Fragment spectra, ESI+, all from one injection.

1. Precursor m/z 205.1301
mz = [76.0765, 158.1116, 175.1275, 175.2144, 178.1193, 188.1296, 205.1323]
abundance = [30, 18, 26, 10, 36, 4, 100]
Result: Likely formula C10H18N2O ([M+Na]+, ion C10H18N2NaO+). Another ion of the same compound would help confirm this. Confidence 0.91. Retention time: 3.4 min.
Peak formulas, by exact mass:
205.1323 C10H18N2NaO+ precursor
178.1193 C9H17NNaO+ (HCN lost)
76.0765 C3H10NO+

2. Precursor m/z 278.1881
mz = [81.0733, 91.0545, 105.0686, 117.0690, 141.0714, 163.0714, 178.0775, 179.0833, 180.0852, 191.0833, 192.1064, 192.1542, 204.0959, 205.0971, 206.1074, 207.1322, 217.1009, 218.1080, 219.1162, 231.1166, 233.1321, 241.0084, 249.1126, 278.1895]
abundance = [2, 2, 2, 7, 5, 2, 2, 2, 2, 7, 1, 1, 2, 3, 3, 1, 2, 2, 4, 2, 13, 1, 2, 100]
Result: Composition C20H24N+; not identified further. Likely class: Dibenzocycloheptenes. Confidence 0.98. Retention time: 4.1 min.
Peak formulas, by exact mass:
278.1895 C20H24N+ precursor
233.1321 C18H17+ (C2H7N lost)
219.1162 C17H15+ (C3H9N lost)
191.0833 C15H11+ (C5H13N lost)
179.0833 C14H11+ (C6H13N lost)
141.0714 C11H9+
117.0690 C9H9+
105.0686 C8H9+
91.0545 C7H7+

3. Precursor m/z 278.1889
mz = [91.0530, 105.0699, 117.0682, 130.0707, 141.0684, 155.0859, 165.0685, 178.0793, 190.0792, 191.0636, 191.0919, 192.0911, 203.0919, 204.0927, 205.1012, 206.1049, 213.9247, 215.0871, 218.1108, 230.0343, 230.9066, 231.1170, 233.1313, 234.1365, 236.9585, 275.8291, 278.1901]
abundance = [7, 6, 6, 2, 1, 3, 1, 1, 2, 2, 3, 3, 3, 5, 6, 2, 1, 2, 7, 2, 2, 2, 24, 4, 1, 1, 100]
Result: Composition C20H24N+; not identified further. Confidence 1.00. Retention time: 4.1 min.
Peak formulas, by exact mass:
278.1901 C20H24N+ precursor
233.1313 C18H17+ (C2H7N lost)
205.1012 C16H13+ (C4H11N lost)
155.0859 C12H11+
141.0684 C11H9+
117.0682 C9H9+
105.0699 C8H9+
91.0530 C7H7+

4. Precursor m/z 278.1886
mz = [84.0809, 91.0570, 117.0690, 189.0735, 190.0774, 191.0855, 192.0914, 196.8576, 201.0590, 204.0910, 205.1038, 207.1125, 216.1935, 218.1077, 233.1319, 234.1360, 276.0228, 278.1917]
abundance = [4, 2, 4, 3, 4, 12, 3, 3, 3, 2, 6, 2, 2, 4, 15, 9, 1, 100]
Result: Composition C20H24N+; not identified further. Confidence 1.00. Retention time: 4.2 min.
Peak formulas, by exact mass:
278.1917 C20H24N+ precursor
233.1319 C18H17+ (C2H7N lost)
191.0855 C15H11+ (C5H13N lost)
117.0690 C9H9+
84.0809 C5H10N+

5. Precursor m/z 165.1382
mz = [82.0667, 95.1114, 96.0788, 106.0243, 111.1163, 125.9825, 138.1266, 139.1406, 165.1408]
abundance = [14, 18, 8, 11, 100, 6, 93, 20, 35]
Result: Likely formula C10H16N2 ([M+H]+, ion C10H17N2+). Confidence 0.92. Retention time: 4.3 min.
Peak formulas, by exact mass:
138.1266 C9H16N+ (HCN lost)
111.1163 C8H15+ (C2H2N2 lost)
96.0788 C6H10N+ (C4H7N lost)
82.0667 C5H8N+ (C5H9N lost)
Chance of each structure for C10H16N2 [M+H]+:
2,5-diisocyano-2,5-dimethylhexane, [C-]#[N+]C(C)(C)CCC(C)(C)[N+]#[C-] 0.30
1,8-diisocyanooctane, [C-]#[N+]CCCCCCCC[N+]#[C-] 0.15
2,2,5,5-tetramethylhexanedinitrile, CC(C)(C#N)CCC(C)(C)C#N 0.11
2,5-diisocyano-2,4-dimethylhexane, [C-]#[N+]C(C)C(C)CC(C)(C)[N+]#[C-] 0.05
not listed 0.39

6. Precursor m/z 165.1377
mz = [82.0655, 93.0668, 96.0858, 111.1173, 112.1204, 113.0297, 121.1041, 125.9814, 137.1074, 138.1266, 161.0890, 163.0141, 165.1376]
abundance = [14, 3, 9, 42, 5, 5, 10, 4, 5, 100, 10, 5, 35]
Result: Likely formula C10H16N2 ([M+H]+, ion C10H17N2+). Confidence 0.92. Retention time: 4.3 min.
Peak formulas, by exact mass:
165.1376 C10H17N2+ precursor
138.1266 C9H16N+ (HCN lost)
137.1074 C8H13N2+ (C2H4 lost)
111.1173 C8H15+ (C2H2N2 lost)
82.0655 C5H8N+ (C5H9N lost)
Chance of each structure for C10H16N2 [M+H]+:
2,5-diisocyano-2,5-dimethylhexane, [C-]#[N+]C(C)(C)CCC(C)(C)[N+]#[C-] 0.30
1,8-diisocyanooctane, [C-]#[N+]CCCCCCCC[N+]#[C-] 0.15
2,2,5,5-tetramethylhexanedinitrile, CC(C)(C#N)CCC(C)(C)C#N 0.11
2,5-diisocyano-2,4-dimethylhexane, [C-]#[N+]C(C)C(C)CC(C)(C)[N+]#[C-] 0.05
not listed 0.39

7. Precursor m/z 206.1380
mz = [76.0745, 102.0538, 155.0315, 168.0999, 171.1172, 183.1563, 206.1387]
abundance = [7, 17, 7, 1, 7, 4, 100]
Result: Likely formula C9H19NO4 ([M+H]+, ion C9H20NO4+). Confidence 0.97. Retention time: 4.4 min.
Peak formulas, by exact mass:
206.1387 C9H20NO4+ precursor
102.0538 C4H8NO2+
76.0745 C3H10NO+
Chance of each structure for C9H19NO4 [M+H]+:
Dexpanthenol, CC(C)(CO)C(O)C(=O)NCCCO 0.37
not listed 0.63

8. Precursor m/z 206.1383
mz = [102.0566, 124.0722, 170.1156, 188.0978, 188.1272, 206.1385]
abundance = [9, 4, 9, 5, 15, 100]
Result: Likely formula C9H19NO4 ([M+H]+, ion C9H20NO4+). Confidence 0.94. Retention time: 4.5 min.
Peak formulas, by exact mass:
206.1385 C9H20NO4+ precursor
188.1272 C9H18NO3+ (H2O lost)
170.1156 C9H16NO2+ (2 H2O lost)
102.0566 C4H8NO2+
Chance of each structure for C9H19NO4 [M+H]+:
Dexpanthenol, CC(C)(CO)C(O)C(=O)NCCCO 0.30
CC(NCCCCCC(=O)O)C(O)O 0.19
CCCC(O)C1NC(CO)C(O)C1O 0.10
6-(2,3-dihydroxypropylamino)hexanoic acid, O=C(O)CCCCCNCC(O)CO 0.03
not listed 0.38

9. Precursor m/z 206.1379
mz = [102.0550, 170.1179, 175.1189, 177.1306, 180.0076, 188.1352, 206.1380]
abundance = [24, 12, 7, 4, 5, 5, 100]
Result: Likely formula C9H19NO4 ([M+H]+, ion C9H20NO4+). Confidence 0.92. Retention time: 5.2 min.
Peak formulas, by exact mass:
206.1380 C9H20NO4+ precursor
170.1179 C9H16NO2+ (2 H2O lost)
102.0550 C4H8NO2+
Chance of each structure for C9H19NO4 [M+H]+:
Dexpanthenol, CC(C)(CO)C(O)C(=O)NCCCO 0.22
not listed 0.78

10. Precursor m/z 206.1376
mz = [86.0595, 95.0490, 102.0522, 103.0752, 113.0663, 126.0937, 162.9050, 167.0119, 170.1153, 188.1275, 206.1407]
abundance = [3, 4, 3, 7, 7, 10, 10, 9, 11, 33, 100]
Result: Likely formula C9H19NO4 ([M+H]+, ion C9H20NO4+). Confidence 0.95. Retention time: 5.5 min.
Peak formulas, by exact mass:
206.1407 C9H20NO4+ precursor
188.1275 C9H18NO3+ (H2O lost)
170.1153 C9H16NO2+ (2 H2O lost)
103.0752 C5H11O2+
95.0490 C6H7O+
86.0595 C4H8NO+
Chance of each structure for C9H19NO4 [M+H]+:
Dexpanthenol, CC(C)(CO)C(O)C(=O)NCCCO 0.34
not listed 0.66

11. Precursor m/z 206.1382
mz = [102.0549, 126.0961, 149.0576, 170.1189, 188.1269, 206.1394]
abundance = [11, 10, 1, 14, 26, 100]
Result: Likely formula C9H19NO4 ([M+H]+, ion C9H20NO4+). Confidence 0.97. Retention time: 6.3 min.
Peak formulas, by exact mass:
206.1394 C9H20NO4+ precursor
188.1269 C9H18NO3+ (H2O lost)
170.1189 C9H16NO2+ (2 H2O lost)
102.0549 C4H8NO2+
Chance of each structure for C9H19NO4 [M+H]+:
Dexpanthenol, CC(C)(CO)C(O)C(=O)NCCCO 0.30
CC(NCCCCCC(=O)O)C(O)O 0.04
not listed 0.66

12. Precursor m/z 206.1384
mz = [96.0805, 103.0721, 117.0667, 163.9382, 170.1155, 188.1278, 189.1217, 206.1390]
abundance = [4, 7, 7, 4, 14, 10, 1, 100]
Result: Likely formula C9H19NO4 ([M+H]+, ion C9H20NO4+). Confidence 0.95. Retention time: 6.5 min.
Peak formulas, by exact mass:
206.1390 C9H20NO4+ precursor
188.1278 C9H18NO3+ (H2O lost)
170.1155 C9H16NO2+ (2 H2O lost)
96.0805 C6H10N+
Chance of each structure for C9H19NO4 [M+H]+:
Dexpanthenol, CC(C)(CO)C(O)C(=O)NCCCO 0.37
2-(hydroxymethyl)-6-propylpiperidine-3,4,5-triol, CCCC1NC(CO)C(O)C(O)C1O 0.04
not listed 0.59

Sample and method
MS platform: maXis
Study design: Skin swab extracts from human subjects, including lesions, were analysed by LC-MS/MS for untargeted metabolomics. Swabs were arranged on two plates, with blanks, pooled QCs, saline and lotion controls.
Run details: run type: blank
Study: skin swabs
MassIVE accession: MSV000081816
